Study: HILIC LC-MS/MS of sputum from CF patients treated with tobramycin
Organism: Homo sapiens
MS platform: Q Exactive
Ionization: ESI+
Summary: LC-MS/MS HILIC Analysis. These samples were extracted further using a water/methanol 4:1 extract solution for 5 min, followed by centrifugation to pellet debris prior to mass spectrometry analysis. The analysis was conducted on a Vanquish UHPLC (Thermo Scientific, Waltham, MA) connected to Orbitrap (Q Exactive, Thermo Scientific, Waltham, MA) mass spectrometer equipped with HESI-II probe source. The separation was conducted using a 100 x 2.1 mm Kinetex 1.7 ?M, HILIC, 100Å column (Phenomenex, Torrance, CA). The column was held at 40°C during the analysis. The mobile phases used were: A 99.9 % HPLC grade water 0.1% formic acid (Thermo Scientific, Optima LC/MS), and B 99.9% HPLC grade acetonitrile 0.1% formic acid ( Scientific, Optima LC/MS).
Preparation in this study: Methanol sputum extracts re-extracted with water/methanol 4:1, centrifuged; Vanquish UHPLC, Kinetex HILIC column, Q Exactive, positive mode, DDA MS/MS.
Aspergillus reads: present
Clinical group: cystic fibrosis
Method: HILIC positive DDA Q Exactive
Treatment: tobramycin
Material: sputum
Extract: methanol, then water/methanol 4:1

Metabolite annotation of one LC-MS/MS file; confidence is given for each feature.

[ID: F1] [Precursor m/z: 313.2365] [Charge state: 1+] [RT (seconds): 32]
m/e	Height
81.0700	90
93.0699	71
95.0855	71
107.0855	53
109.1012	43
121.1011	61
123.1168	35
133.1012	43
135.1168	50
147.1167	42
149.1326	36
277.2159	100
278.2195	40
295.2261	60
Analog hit: FA 18:2;O3 | [M+H-H2O]+ | delta +2.0157 | +H2. Ion formula C18H33O4+. The scaffold is a hypothesis.

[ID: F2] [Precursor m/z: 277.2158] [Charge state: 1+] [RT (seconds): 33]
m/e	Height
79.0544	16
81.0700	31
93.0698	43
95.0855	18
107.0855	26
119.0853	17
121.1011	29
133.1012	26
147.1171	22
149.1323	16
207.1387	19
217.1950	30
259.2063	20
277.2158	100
Composition C18H29O2+; not identified further. Likely class: Fatty Acyls.

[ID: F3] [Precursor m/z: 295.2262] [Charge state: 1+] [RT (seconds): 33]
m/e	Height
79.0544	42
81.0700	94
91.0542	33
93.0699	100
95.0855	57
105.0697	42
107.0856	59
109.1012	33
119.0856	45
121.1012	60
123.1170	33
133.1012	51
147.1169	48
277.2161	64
Composition C18H31O3+; not identified further.

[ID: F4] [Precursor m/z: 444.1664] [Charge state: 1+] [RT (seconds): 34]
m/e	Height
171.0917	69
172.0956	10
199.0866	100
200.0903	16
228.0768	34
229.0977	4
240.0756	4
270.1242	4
Level 3: C24H21N5O4 | [M+H]+ | BRD-K35234321-001-01-9 or isomer | CC1C(=O)N2c3ccccc3C3(O)CC4C(=O)NC(C)(c5nc6ccccc6c(=O)n54)N1C23

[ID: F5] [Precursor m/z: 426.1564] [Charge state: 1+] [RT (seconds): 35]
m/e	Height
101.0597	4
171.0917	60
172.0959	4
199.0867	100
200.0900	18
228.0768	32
Composition C24H20N5O3+; not identified further.

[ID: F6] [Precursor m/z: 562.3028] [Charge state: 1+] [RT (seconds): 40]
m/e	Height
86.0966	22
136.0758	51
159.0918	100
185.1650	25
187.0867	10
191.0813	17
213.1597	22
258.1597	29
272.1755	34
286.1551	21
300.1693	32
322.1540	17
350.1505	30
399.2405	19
Ion C31H40N5O5+, likely [M+H]+ of C31H39N5O5; structure open.

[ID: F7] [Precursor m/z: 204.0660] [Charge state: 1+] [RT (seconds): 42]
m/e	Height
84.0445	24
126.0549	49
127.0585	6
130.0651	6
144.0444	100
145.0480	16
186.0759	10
Ion C11H10NO3+, likely [M+H]+ of C11H9NO3; structure open.
Ranked candidates for C11H9NO3 [M+H]+: 3-(1H-indol-3-yl)-3-oxopropanoic acid, O=C(O)CC(=O)c1c[nH]c2ccccc12 (6%) | COC(=O)C(=O)c1c[nH]c2ccccc12 (5%) | none of these (89%)

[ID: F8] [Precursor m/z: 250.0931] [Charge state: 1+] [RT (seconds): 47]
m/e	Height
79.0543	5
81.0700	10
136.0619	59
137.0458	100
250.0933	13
Tentative composition C10H12N5O3+.
Ranked candidates: Adenosine, Nc1ncnc2c1ncn2C1OC(CO)C(O)C1O as [M+H-H2O]+ (12%) | 5-oxo-5-(7H-purin-6-ylamino)pentanoic acid, O=C(O)CCCC(=O)Nc1ncnc2nc[nH]c12 as [M+H]+ (7%) | Nc1ncnc2c1ncn2C1OC(CO)=CC1O as [M+H]+ (5%) | Nc1ncnc2c1ncn2C1C=C(O)C(CO)O1 as [M+H]+ (in silico) (4%) | none of these (72%)
